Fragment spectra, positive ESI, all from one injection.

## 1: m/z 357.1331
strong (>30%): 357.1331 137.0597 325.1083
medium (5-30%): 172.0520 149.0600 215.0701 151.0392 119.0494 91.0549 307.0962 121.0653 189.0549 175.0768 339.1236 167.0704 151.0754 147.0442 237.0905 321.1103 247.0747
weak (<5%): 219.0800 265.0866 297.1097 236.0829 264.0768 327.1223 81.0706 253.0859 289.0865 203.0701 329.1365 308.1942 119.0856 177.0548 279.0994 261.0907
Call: The ion is C20H21O6+. Energy setting: 27.5.
Peak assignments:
  81.0706 = C6H9+
  91.0549 = C7H7+
  119.0494 = C8H7O+
  119.0856 = C9H11+
  121.0653 = C8H9O+
  137.0597 = C8H9O2+
  147.0442 = C9H7O2+
  149.0600 = C9H9O2+
  151.0392 = C8H7O3+
  151.0754 = C9H11O2+
  167.0704 = C9H11O3+ (loss of C11H10O3)
  172.0520 = C11H8O2+•
  177.0548 = C10H9O3+ (loss of C10H12O3)
  189.0549 = C11H9O3+ (loss of C9H12O3)
  203.0701 = C12H11O3+ (loss of C8H10O3)
  215.0701 = C13H11O3+ (loss of C7H10O3)
  219.0800 = C16H11O+ (loss of C4H10O5)
  236.0829 = C16H12O2+•
  237.0905 = C16H13O2+ (loss of C4H8O4)
  247.0747 = C17H11O2+ (loss of C3H10O4)
  253.0859 = C16H13O3+ (loss of C4H8O3)
  261.0907 = C18H13O2+ (loss of C2H8O4)
  265.0866 = C17H13O3+ (loss of C3H8O3)
  289.0865 = C19H13O3+ (loss of CH8O3)
  307.0962 = C19H15O4+ (loss of CH6O2)
  325.1083 = C19H17O5+ (loss of CH4O)
  327.1223 = C19H19O5+ (loss of CH2O)
  339.1236 = C20H19O5+ (loss of H2O)
  357.1331 = C20H21O6+ precursor

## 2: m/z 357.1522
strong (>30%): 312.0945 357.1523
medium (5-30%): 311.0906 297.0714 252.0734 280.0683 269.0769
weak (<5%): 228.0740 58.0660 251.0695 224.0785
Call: No annotation. Energy setting: 27.5.

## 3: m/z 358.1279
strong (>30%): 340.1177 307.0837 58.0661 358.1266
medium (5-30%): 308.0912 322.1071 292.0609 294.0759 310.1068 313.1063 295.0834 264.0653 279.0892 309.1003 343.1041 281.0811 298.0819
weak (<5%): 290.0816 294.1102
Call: C19H20NO6+; most likely C19H19NO6 as [M+H]+. No structure assigned. Energy setting: 27.5.
Peak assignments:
  58.0661 = C3H8N+
  264.0653 = C16H10NO3+ (loss of C3H10O3)
  279.0892 = C17H13NO3+•
  281.0811 = C17H13O4+ (loss of C2H7NO2)
  290.0816 = C18H12NO3+ (loss of CH8O3)
  292.0609 = C17H10NO4+ (loss of C2H10O2)
  294.0759 = C17H12NO4+ (loss of C2H8O2)
  295.0834 = C17H13NO4+•
  307.0837 = C18H13NO4+•
  308.0912 = C18H14NO4+ (loss of CH6O2)
  309.1003 = C18H15NO4+•
  310.1068 = C18H16NO4+ (loss of CH4O2)
  313.1063 = C18H17O5+ (loss of CH3NO)
  322.1071 = C19H16NO4+ (loss of 2 H2O)
  340.1177 = C19H18NO5+ (loss of H2O)
  358.1266 = C19H20NO6+ precursor

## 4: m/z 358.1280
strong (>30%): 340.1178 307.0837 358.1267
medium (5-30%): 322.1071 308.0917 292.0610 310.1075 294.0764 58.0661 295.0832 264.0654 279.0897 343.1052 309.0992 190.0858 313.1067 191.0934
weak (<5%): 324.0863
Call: C19H20NO6+; most likely C19H19NO6 as [M+H]+. No structure assigned. Energy setting: 27.5.
Peak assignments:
  58.0661 = C3H8N+
  190.0858 = C11H12NO2+ (loss of C8H8O4)
  264.0654 = C16H10NO3+ (loss of C3H10O3)
  279.0897 = C17H13NO3+•
  292.0610 = C17H10NO4+ (loss of C2H10O2)
  294.0764 = C17H12NO4+ (loss of C2H8O2)
  295.0832 = C17H13NO4+•
  307.0837 = C18H13NO4+•
  308.0917 = C18H14NO4+ (loss of CH6O2)
  309.0992 = C18H15NO4+•
  310.1075 = C18H16NO4+ (loss of CH4O2)
  313.1067 = C18H17O5+ (loss of CH3NO)
  322.1071 = C19H16NO4+ (loss of 2 H2O)
  324.0863 = C18H14NO5+ (loss of CH6O)
  340.1178 = C19H18NO5+ (loss of H2O)
  343.1052 = C18H17NO6+•
  358.1267 = C19H20NO6+ precursor

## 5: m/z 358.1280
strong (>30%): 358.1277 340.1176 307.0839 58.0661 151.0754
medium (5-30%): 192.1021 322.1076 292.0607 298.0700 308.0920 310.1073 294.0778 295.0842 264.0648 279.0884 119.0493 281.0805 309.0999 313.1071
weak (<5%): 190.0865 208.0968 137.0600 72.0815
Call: C19H20NO6+; most likely C19H19NO6 as [M+H]+. No structure assigned. Energy setting: 27.5.
Peak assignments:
  58.0661 = C3H8N+
  72.0815 = C4H10N+
  119.0493 = C8H7O+
  137.0600 = C8H9O2+
  151.0754 = C9H11O2+
  190.0865 = C11H12NO2+ (loss of C8H8O4)
  192.1021 = C11H14NO2+ (loss of C8H6O4)
  208.0968 = C11H14NO3+ (loss of C8H6O3)
  264.0648 = C16H10NO3+ (loss of C3H10O3)
  279.0884 = C17H13NO3+•
  281.0805 = C17H13O4+ (loss of C2H7NO2)
  292.0607 = C17H10NO4+ (loss of C2H10O2)
  295.0842 = C17H13NO4+•
  298.0700 = C16H12NO5+ (loss of C3H8O)
  307.0839 = C18H13NO4+•
  308.0920 = C18H14NO4+ (loss of CH6O2)
  310.1073 = C18H16NO4+ (loss of CH4O2)
  313.1071 = C18H17O5+ (loss of CH3NO)
  322.1076 = C19H16NO4+ (loss of 2 H2O)
  340.1176 = C19H18NO5+ (loss of H2O)
  358.1277 = C19H20NO6+ precursor

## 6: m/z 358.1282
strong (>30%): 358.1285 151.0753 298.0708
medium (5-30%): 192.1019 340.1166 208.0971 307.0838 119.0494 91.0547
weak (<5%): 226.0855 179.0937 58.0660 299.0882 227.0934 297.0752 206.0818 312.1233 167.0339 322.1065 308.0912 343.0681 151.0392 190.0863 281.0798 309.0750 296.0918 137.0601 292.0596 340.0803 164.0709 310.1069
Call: C19H20NO6+; most likely C19H19NO6 as [M+H]+. No structure assigned. Energy setting: 27.5.
Peak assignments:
  58.0660 = C3H8N+
  91.0547 = C7H7+
  119.0494 = C8H7O+
  137.0601 = C8H9O2+
  151.0392 = C8H7O3+
  151.0753 = C9H11O2+
  164.0709 = C9H10NO2+ (loss of C10H10O4)
  167.0339 = C8H7O4+ (loss of C11H13NO2)
  190.0863 = C11H12NO2+ (loss of C8H8O4)
  192.1019 = C11H14NO2+ (loss of C8H6O4)
  206.0818 = C11H12NO3+ (loss of C8H8O3)
  208.0971 = C11H14NO3+ (loss of C8H6O3)
  226.0855 = C14H12NO2+ (loss of C5H8O4)
  292.0596 = C17H10NO4+ (loss of C2H10O2)
  296.0918 = C17H14NO4+ (loss of C2H6O2)
  297.0752 = C17H13O5+ (loss of C2H7NO)
  298.0708 = C16H12NO5+ (loss of C3H8O)
  307.0838 = C18H13NO4+•
  308.0912 = C18H14NO4+ (loss of CH6O2)
  309.0750 = C18H13O5+ (loss of CH7NO)
  310.1069 = C18H16NO4+ (loss of CH4O2)
  312.1233 = C18H18NO4+ (loss of CH2O2)
  322.1065 = C19H16NO4+ (loss of 2 H2O)
  358.1285 = C19H20NO6+ precursor

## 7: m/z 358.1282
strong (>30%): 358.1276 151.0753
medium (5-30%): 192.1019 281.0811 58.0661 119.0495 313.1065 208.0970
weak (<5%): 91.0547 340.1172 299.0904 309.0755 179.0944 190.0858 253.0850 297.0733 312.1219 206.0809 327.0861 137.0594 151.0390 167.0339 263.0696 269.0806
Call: C19H20NO6+; most likely C19H19NO6 as [M+H]+. No structure assigned. Energy setting: 27.5.
Peak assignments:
  58.0661 = C3H8N+
  91.0547 = C7H7+
  119.0495 = C8H7O+
  137.0594 = C8H9O2+
  151.0390 = C8H7O3+
  151.0753 = C9H11O2+
  167.0339 = C8H7O4+ (loss of C11H13NO2)
  190.0858 = C11H12NO2+ (loss of C8H8O4)
  192.1019 = C11H14NO2+ (loss of C8H6O4)
  206.0809 = C11H12NO3+ (loss of C8H8O3)
  208.0970 = C11H14NO3+ (loss of C8H6O3)
  263.0696 = C17H11O3+ (loss of C2H9NO3)
  269.0806 = C16H13O4+ (loss of C3H7NO2)
  281.0811 = C17H13O4+ (loss of C2H7NO2)
  299.0904 = C17H15O5+ (loss of C2H5NO)
  309.0755 = C18H13O5+ (loss of CH7NO)
  313.1065 = C18H17O5+ (loss of CH3NO)
  327.0861 = C18H15O6+ (loss of CH5N)
  340.1172 = C19H18NO5+ (loss of H2O)
  358.1276 = C19H20NO6+ precursor

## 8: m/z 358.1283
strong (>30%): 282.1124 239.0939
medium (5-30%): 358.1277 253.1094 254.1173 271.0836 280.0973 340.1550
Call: C19H20NO6+; most likely C19H19NO6 as [M+H]+. No structure assigned. Energy setting: 27.5.
Peak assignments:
  239.0939 = C15H13NO2+•
  253.1094 = C16H15NO2+•
  254.1173 = C16H16NO2+ (loss of C3H4O4)
  271.0836 = C15H13NO4+•
  280.0973 = C17H14NO3+ (loss of C2H6O3)
  282.1124 = C17H16NO3+ (loss of C2H4O3)
  358.1277 = C19H20NO6+ precursor
Candidates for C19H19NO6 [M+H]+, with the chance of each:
  CC(=C1C(=O)c2ccccc2C1=O)N1CCC(C(=O)OCC(=O)O)CC1 (in silico): 0.09
  COC(=O)c1cc(-c2cc3c(cc2C(=O)O)OCCO3)n2c1CCCC2: 0.06
  COC(=O)c1cc(-c2cc3c(cc2C(=O)O)OCO3)n2c1CCCCC2: 0.05
  other: 0.80

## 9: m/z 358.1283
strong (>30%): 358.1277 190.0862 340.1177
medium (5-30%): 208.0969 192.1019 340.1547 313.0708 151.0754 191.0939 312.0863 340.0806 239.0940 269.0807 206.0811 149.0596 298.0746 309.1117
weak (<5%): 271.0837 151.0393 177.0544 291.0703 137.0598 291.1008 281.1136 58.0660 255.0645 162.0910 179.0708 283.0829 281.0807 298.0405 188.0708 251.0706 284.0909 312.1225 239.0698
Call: C19H20NO6+; most likely C19H19NO6 as [M+H]+. No structure assigned. Energy setting: 27.5.
Peak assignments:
  58.0660 = C3H8N+
  137.0598 = C8H9O2+
  149.0596 = C9H9O2+
  151.0393 = C8H7O3+
  151.0754 = C9H11O2+
  162.0910 = C10H12NO+ (loss of C9H8O5)
  177.0544 = C10H9O3+ (loss of C9H11NO3)
  179.0708 = C10H11O3+ (loss of C9H9NO3)
  188.0708 = C11H10NO2+ (loss of C8H10O4)
  190.0862 = C11H12NO2+ (loss of C8H8O4)
  191.0939 = C11H13NO2+•
  192.1019 = C11H14NO2+ (loss of C8H6O4)
  206.0811 = C11H12NO3+ (loss of C8H8O3)
  208.0969 = C11H14NO3+ (loss of C8H6O3)
  239.0698 = C15H11O3+ (loss of C4H9NO3)
  239.0940 = C15H13NO2+•
  251.0706 = C16H11O3+ (loss of C3H9NO3)
  255.0645 = C15H11O4+ (loss of C4H9NO2)
  269.0807 = C16H13O4+ (loss of C3H7NO2)
  271.0837 = C15H13NO4+•
  281.0807 = C17H13O4+ (loss of C2H7NO2)
  284.0909 = C16H14NO4+ (loss of C3H6O2)
  312.0863 = C17H14NO5+ (loss of C2H6O)
  312.1225 = C18H18NO4+ (loss of CH2O2)
  313.0708 = C17H13O6+ (loss of C2H7N)
  340.1177 = C19H18NO5+ (loss of H2O)
  358.1277 = C19H20NO6+ precursor

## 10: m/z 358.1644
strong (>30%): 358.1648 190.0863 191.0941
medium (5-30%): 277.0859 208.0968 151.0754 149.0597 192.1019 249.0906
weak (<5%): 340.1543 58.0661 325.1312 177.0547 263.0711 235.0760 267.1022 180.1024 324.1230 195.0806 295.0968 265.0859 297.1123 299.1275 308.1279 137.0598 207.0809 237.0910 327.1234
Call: The ion is C20H24NO5+. Energy setting: 27.5.
Peak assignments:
  58.0661 = C3H8N+
  137.0598 = C8H9O2+
  149.0597 = C9H9O2+
  151.0754 = C9H11O2+
  177.0547 = C10H9O3+ (loss of C10H15NO2)
  180.1024 = C10H14NO2+ (loss of C10H10O3)
  190.0863 = C11H12NO2+ (loss of C9H12O3)
  191.0941 = C11H13NO2+•
  192.1019 = C11H14NO2+ (loss of C9H10O3)
  195.0806 = C14H11O+ (loss of C6H13NO4)
  207.0809 = C15H11O+ (loss of C5H13NO4)
  208.0968 = C11H14NO3+ (loss of C9H10O2)
  237.0910 = C16H13O2+ (loss of C4H11NO3)
  249.0906 = C17H13O2+ (loss of C3H11NO3)
  263.0711 = C17H11O3+ (loss of C3H13NO2)
  265.0859 = C17H13O3+ (loss of C3H11NO2)
  267.1022 = C17H15O3+ (loss of C3H9NO2)
  277.0859 = C18H13O3+ (loss of C2H11NO2)
  295.0968 = C18H15O4+ (loss of C2H9NO)
  297.1123 = C18H17O4+ (loss of C2H7NO)
  299.1275 = C18H19O4+ (loss of C2H5NO)
  308.1279 = C19H18NO3+ (loss of CH6O2)
  324.1230 = C19H18NO4+ (loss of CH6O)
  325.1312 = C19H19NO4+•
  327.1234 = C19H19O5+ (loss of CH5N)
  340.1543 = C20H22NO4+ (loss of H2O)
  358.1648 = C20H24NO5+ precursor

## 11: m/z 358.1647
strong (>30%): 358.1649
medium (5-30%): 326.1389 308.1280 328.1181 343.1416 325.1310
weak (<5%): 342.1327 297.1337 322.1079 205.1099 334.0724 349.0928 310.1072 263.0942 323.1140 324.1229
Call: The ion is C20H24NO5+. Class: Isoquinolines and derivatives. Energy setting: 27.5.
Peak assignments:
  308.1280 = C19H18NO3+ (loss of CH6O2)
  310.1072 = C18H16NO4+ (loss of C2H8O)
  324.1229 = C19H18NO4+ (loss of CH6O)
  325.1310 = C19H19NO4+•
  326.1389 = C19H20NO4+ (loss of CH4O)
  328.1181 = C18H18NO5+ (loss of C2H6)
  342.1327 = C19H20NO5+ (loss of CH4)
  343.1416 = C19H21NO5+•
  358.1649 = C20H24NO5+ precursor

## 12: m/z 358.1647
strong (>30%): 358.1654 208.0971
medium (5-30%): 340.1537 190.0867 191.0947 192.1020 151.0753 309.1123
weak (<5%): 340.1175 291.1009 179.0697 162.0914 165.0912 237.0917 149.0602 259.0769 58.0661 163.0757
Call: The ion is C20H24NO5+. Energy setting: 27.5.
Peak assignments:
  58.0661 = C3H8N+
  149.0602 = C9H9O2+
  151.0753 = C9H11O2+
  162.0914 = C10H12NO+ (loss of C10H12O4)
  163.0757 = C10H11O2+ (loss of C10H13NO3)
  165.0912 = C10H13O2+ (loss of C10H11NO3)
  179.0697 = C10H11O3+ (loss of C10H13NO2)
  190.0867 = C11H12NO2+ (loss of C9H12O3)
  191.0947 = C11H13NO2+•
  192.1020 = C11H14NO2+ (loss of C9H10O3)
  208.0971 = C11H14NO3+ (loss of C9H10O2)
  237.0917 = C16H13O2+ (loss of C4H11NO3)
  291.1009 = C19H15O3+ (loss of CH9NO2)
  309.1123 = C19H17O4+ (loss of CH7NO)
  340.1537 = C20H22NO4+ (loss of H2O)
  358.1654 = C20H24NO5+ precursor

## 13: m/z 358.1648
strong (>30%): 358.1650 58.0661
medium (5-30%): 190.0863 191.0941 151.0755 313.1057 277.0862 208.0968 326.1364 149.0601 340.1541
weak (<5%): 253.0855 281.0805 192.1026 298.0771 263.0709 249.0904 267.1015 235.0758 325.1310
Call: The ion is C20H24NO5+. Energy setting: 27.5.
Peak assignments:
  58.0661 = C3H8N+
  149.0601 = C9H9O2+
  151.0755 = C9H11O2+
  190.0863 = C11H12NO2+ (loss of C9H12O3)
  191.0941 = C11H13NO2+•
  192.1026 = C11H14NO2+ (loss of C9H10O3)
  208.0968 = C11H14NO3+ (loss of C9H10O2)
  249.0904 = C17H13O2+ (loss of C3H11NO3)
  253.0855 = C16H13O3+ (loss of C4H11NO2)
  263.0709 = C17H11O3+ (loss of C3H13NO2)
  267.1015 = C17H15O3+ (loss of C3H9NO2)
  277.0862 = C18H13O3+ (loss of C2H11NO2)
  281.0805 = C17H13O4+ (loss of C3H11NO)
  340.1541 = C20H22NO4+ (loss of H2O)
  358.1650 = C20H24NO5+ precursor

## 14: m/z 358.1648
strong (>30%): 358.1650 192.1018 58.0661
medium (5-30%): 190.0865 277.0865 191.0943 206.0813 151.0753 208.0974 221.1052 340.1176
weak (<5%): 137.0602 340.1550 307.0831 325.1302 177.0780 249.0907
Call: The ion is C20H24NO5+. Energy setting: 27.5.
Peak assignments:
  58.0661 = C3H8N+
  137.0602 = C8H9O2+
  151.0753 = C9H11O2+
  190.0865 = C11H12NO2+ (loss of C9H12O3)
  191.0943 = C11H13NO2+•
  192.1018 = C11H14NO2+ (loss of C9H10O3)
  206.0813 = C11H12NO3+ (loss of C9H12O2)
  208.0974 = C11H14NO3+ (loss of C9H10O2)
  221.1052 = C12H15NO3+•
  249.0907 = C17H13O2+ (loss of C3H11NO3)
  277.0865 = C18H13O3+ (loss of C2H11NO2)
  340.1550 = C20H22NO4+ (loss of H2O)
  358.1650 = C20H24NO5+ precursor

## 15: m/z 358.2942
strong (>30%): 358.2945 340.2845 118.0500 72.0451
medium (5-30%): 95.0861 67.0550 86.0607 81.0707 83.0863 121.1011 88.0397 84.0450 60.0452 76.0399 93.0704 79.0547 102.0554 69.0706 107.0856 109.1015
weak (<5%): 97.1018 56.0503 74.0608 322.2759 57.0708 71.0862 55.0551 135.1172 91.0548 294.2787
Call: The ion is C20H40NO4+. Energy setting: 27.5.
Peak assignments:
  55.0551 = C4H7+
  56.0503 = C3H6N+
  57.0708 = C4H9+
  60.0452 = C2H6NO+
  67.0550 = C5H7+
  69.0706 = C5H9+
  71.0862 = C5H11+
  72.0451 = C3H6NO+
  74.0608 = C3H8NO+
  76.0399 = C2H6NO2+
  79.0547 = C6H7+
  81.0707 = C6H9+
  83.0863 = C6H11+
  84.0450 = C4H6NO+
  86.0607 = C4H8NO+
  88.0397 = C3H6NO2+
  91.0548 = C7H7+
  93.0704 = C7H9+
  95.0861 = C7H11+
  97.1018 = C7H13+
  102.0554 = C4H8NO2+
  107.0856 = C8H11+
  109.1015 = C8H13+
  118.0500 = C4H8NO3+
  121.1011 = C9H13+
  135.1172 = C10H15+
  294.2787 = C19H36NO+ (loss of CH2O2 + H2O)
  340.2845 = C20H38NO3+ (loss of H2O)
  358.2945 = C20H40NO4+ precursor

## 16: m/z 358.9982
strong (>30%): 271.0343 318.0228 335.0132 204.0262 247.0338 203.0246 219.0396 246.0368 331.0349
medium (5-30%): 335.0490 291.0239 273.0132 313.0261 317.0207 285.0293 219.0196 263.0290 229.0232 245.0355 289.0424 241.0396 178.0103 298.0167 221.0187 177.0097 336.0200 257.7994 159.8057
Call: No confident match or formula. Energy setting: 27.5.

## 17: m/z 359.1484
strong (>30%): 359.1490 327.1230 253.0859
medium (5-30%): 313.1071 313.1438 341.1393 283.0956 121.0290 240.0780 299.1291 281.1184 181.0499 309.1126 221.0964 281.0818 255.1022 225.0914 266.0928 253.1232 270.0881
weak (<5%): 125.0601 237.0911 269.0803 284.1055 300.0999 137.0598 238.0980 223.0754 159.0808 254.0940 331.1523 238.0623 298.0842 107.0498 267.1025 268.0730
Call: C20H23O6+; most likely C20H22O6 as [M+H]+. No structure assigned. Class: 2-arylbenzofuran flavonoids. Energy setting: 27.5.
Peak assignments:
  107.0498 = C7H7O+
  121.0290 = C7H5O2+
  125.0601 = C7H9O2+
  137.0598 = C8H9O2+
  159.0808 = C11H11O+
  181.0499 = C9H9O4+ (loss of C11H14O2)
  221.0964 = C16H13O+ (loss of C4H10O5)
  223.0754 = C15H11O2+ (loss of C5H12O4)
  225.0914 = C15H13O2+ (loss of C5H10O4)
  237.0911 = C16H13O2+ (loss of C4H10O4)
  240.0780 = C15H12O3+•
  253.0859 = C16H13O3+ (loss of C4H10O3)
  253.1232 = C17H17O2+ (loss of C3H6O4)
  255.1022 = C16H15O3+ (loss of C4H8O3)
  267.1025 = C17H15O3+ (loss of C3H8O3)
  269.0803 = C16H13O4+ (loss of C4H10O2)
  270.0881 = C16H14O4+•
  281.0818 = C17H13O4+ (loss of C3H10O2)
  281.1184 = C18H17O3+ (loss of C2H6O3)
  283.0956 = C17H15O4+ (loss of C3H8O2)
  299.1291 = C18H19O4+ (loss of C2H4O2)
  309.1126 = C19H17O4+ (loss of CH6O2)
  313.1071 = C18H17O5+ (loss of C2H6O)
  313.1438 = C19H21O4+ (loss of CH2O2)
  327.1230 = C19H19O5+ (loss of CH4O)
  341.1393 = C20H21O5+ (loss of H2O)
  359.1490 = C20H23O6+ precursor
Candidates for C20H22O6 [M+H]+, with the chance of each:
  COc1cc(-c2cc3cc(CCCO)cc(OC)c3o2)cc(OC)c1O: 0.49
  other: 0.51

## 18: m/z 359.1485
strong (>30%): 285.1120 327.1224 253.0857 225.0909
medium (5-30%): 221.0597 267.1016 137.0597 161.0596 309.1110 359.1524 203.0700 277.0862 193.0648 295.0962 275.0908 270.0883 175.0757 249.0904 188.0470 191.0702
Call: C20H23O6+; most likely C20H22O6 as [M+H]+. No structure assigned. Energy setting: 27.5.
Peak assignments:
  137.0597 = C8H9O2+
  161.0596 = C10H9O2+ (loss of C10H14O4)
  175.0757 = C11H11O2+ (loss of C9H12O4)
  191.0702 = C11H11O3+ (loss of C9H12O3)
  193.0648 = C14H9O+ (loss of C6H14O5)
  203.0700 = C12H11O3+ (loss of C8H12O3)
  225.0909 = C15H13O2+ (loss of C5H10O4)
  249.0904 = C17H13O2+ (loss of C3H10O4)
  253.0857 = C16H13O3+ (loss of C4H10O3)
  267.1016 = C17H15O3+ (loss of C3H8O3)
  275.0908 = C15H15O5+ (loss of C5H8O)
  277.0862 = C18H13O3+ (loss of C2H10O3)
  285.1120 = C17H17O4+ (loss of C3H6O2)
  295.0962 = C18H15O4+ (loss of C2H8O2)
  327.1224 = C19H19O5+ (loss of CH4O)
  359.1524 = C20H23O6+ precursor

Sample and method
Organism listed for the study: Coptis chinensis
MS platform: Q Exactive
Study: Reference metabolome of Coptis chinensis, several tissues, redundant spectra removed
